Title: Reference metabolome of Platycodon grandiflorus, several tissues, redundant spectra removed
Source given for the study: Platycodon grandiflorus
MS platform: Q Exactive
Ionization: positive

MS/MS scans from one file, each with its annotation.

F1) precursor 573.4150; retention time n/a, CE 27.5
main peaks [20-100%]: 573.4152 [precursor]
other peaks [0-20%]: 119.0858 [C9H11+]	107.0859 [C8H11+]	105.0703 [C8H9+]	71.0499	121.1013 [C9H13+]	121.0649	93.0704 [C7H9+]	95.0859 [C7H11+]	81.0704 [C6H9+]	147.1167 [C11H15+]	109.1018 [C8H13+]	79.0549 [C6H7+]	115.0757	133.1011 [C10H13+]	161.1327 [C12H17+]	67.0550 [C5H7+]	91.0548 [C7H7+]	159.1166 [C12H15+]	145.1011 [C11H13+]	69.0706 [C5H9+]	243.1752 [C17H23O+]
-> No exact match. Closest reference: alisol A 24-acetate, CC(=O)OC(C(O)CC(C)C1=C2CC(O)C3C4(C)CCC(=O)C(C)(C)C4CCC3(C)C2(C)CC1)C(C)(C)O ([M+H-H2O]+ 515.3731), shifted by +58.0419 (+C3H6O). Ion formula C35H57O6+. Treat the relationship as a lead only.

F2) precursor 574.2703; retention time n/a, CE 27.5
main peaks [20-100%]: 85.0290 [C4H5O2+]	145.0496 [C6H9O4+]	97.0289 [C5H5O2+]	73.0292 [C3H5O2+]	133.0496 [C5H9O4+]	127.0391 [C6H7O3+]	69.0343 [C4H5O+]	163.0601 [C6H11O5+]
other peaks [0-20%]: 115.0393 [C5H7O3+]	57.0344 [C3H5O+]	259.0809 [C11H15O7+]	61.0293 [C2H5O2+]	109.0287 [C6H5O2+]	241.0711 [C11H13O6+]	295.1017	81.0342 [C5H5O+]	55.0187 [C3H3O+]	223.0602 [C11H11O5+]	91.0396 [C3H7O3+]	137.0595 [C8H9O2+]	86.0972	87.0447 [C4H7O2+]
-> Ion C23H44NO15+, likely [M+NH4]+ of C23H40O15; structure open.

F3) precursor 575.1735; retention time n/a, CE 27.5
main peaks [20-100%]: 575.1735 [precursor]
other peaks [0-20%]: 347.0948 [C12H20NaO10+]	85.0291 [C4H5O2+]	81.0706 [C6H9+]	69.0343 [C4H5O+]	127.0391 [C6H7O3+]	95.0860 [C7H11+]	287.0546	97.0290 [C5H5O2+]	91.0549 [C7H7+]	67.0550 [C5H7+]	81.0343 [C5H5O+]	203.0534 [C6H12NaO6+]	79.0551 [C6H7+]	109.0292 [C6H5O2+]	105.0705 [C8H9+]	107.0497 [C7H7O+]	55.0551 [C4H7+]	109.1017 [C8H13+]	69.0706 [C5H9+]	93.0705 [C7H9+]	119.0858 [C9H11+]
-> Composition C26H32NaO13+; not identified further.

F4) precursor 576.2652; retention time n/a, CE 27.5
main peaks [20-100%]: 85.0291 [C4H5O2+]	91.0548 [C7H7+]	129.0702 [C10H9+]	95.0497 [C6H7O+]	71.0500 [C4H7O+]	128.0622 [C10H8+•]	79.0550 [C6H7+]	105.0704 [C8H9+]	115.0545 [C9H7+]	199.1115 [C14H15O+]	109.0289 [C6H5O2+]	97.0652 [C6H9O+]	69.0337 [C4H5O+]	117.0703 [C9H9+]	93.0704 [C7H9+]	55.0188 [C3H3O+]	143.0859 [C11H11+]	141.0699 [C11H9+]	83.0499 [C5H7O+]	97.0290 [C5H5O2+]	217.1227 [C14H17O2+]	155.0857 [C12H11+]
-> Ion C26H42NO13+, likely [M+NH4]+ of C26H38O13; structure open. Likely class: Fatty Acyls.

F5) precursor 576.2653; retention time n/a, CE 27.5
main peaks [20-100%]: 199.1117 [C14H15O+]	161.0445 [C6H9O5+]	211.1329 [C12H19O3+]	81.0706 [C6H9+]	169.1224 [C10H17O2+]	111.0808 [C7H11O+]	128.0622 [C10H8+•]	105.0703 [C8H9+]	193.1225 [C12H17O2+]	129.0701 [C10H9+]	93.0705 [C7H9+]	155.0855 [C12H11+]	147.1169 [C11H15+]	55.0187 [C3H3O+]	91.0548 [C7H7+]	83.0498 [C5H7O+]	79.0550 [C6H7+]	95.0497 [C6H7O+]	217.1225 [C14H17O2+]	175.1118 [C12H15O+]	153.0699 [C12H9+]	85.0291 [C4H5O2+]
-> Ion C26H42NO13+, likely [M+NH4]+ of C26H38O13; structure open.
Possible structures for C26H38O13 [M+NH4]+ (probability): CC=CC#CC#CC(O)C(C=CCCCO)OC1OC(COC2OC(CO)C(O)C(O)C2O)C(O)C(O)C1O: 0.08 | OCCCCC(C=CC#CC#CC=CCOC1OC(CO)C(O)C(O)C1O)OC1OC(CO)C(O)C(O)C1O: 0.06 | none of these: 0.86

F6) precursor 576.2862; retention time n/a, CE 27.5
main peaks [20-100%]: 85.0291 [C4H5O2+]	145.0496 [C6H9O4+]	97.0289 [C5H5O2+]	163.0602 [C6H11O5+]	73.0292 [C3H5O2+]	133.0497 [C5H9O4+]	127.0392 [C6H7O3+]	69.0343 [C4H5O+]
other peaks [0-20%]: 115.0393 [C5H7O3+]	57.0343 [C3H5O+]	61.0293 [C2H5O2+]	259.0815 [C11H15O7+]	109.0289 [C6H5O2+]	295.1022 [C11H19O9+]	55.0187 [C3H3O+]	81.0342 [C5H5O+]	223.0603 [C11H11O5+]	241.0702	91.0397 [C3H7O3+]	99.0446 [C5H7O2+]	325.1158	87.0447 [C4H7O2+]
-> Ion C23H46NO15+, likely [M+NH4]+ of C23H42O15; structure open.

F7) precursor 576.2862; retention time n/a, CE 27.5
main peaks [20-100%]: 85.0291 [C4H5O2+]	145.0495 [C6H9O4+]	97.0289 [C5H5O2+]	163.0602 [C6H11O5+]	133.0497 [C5H9O4+]	73.0292 [C3H5O2+]	127.0392 [C6H7O3+]	69.0343 [C4H5O+]
other peaks [0-20%]: 115.0393 [C5H7O3+]	61.0293 [C2H5O2+]	57.0344 [C3H5O+]	259.0812 [C11H15O7+]	109.0290 [C6H5O2+]	295.1028 [C11H19O9+]	241.0711 [C11H13O6+]	223.0603 [C11H11O5+]	55.0187 [C3H3O+]	81.0341 [C5H5O+]	325.1127 [C12H21O10+]	91.0397 [C3H7O3+]
-> Ion C23H46NO15+, likely [M+NH4]+ of C23H42O15; structure open.

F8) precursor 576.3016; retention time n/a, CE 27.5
main peaks [20-100%]: 217.1588 [C15H21O+]	119.0858 [C9H11+]	235.1692 [C15H23O2+]	189.1640 [C14H21+]	85.0291 [C4H5O2+]	105.0703 [C8H9+]	133.1013 [C10H13+]
other peaks [0-20%]: 55.0551	145.0495 [C6H9O4+]	83.0861	147.1171 [C11H15+]	127.0392 [C6H7O3+]	107.0497 [C7H7O+]	121.0651 [C8H9O+]	161.0965	91.0548 [C7H7+]	107.0861 [C8H11+]	97.0291 [C5H5O2+]	157.1009	95.0860 [C7H11+]	69.0342 [C4H5O+]	81.0706 [C6H9+]
-> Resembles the [M+NH4]+ spectrum of jasminoside R (CC1=C(C(=O)OC2OC(COC3OC(CO)C(O)C(O)C3O)C(O)C(O)C2O)C(C)(C)CC=C1, m/z 508.2389); the precursor differs by +C5H8. So [M+NH4]+ of C27H42O12. The formula is firmer than the structure.
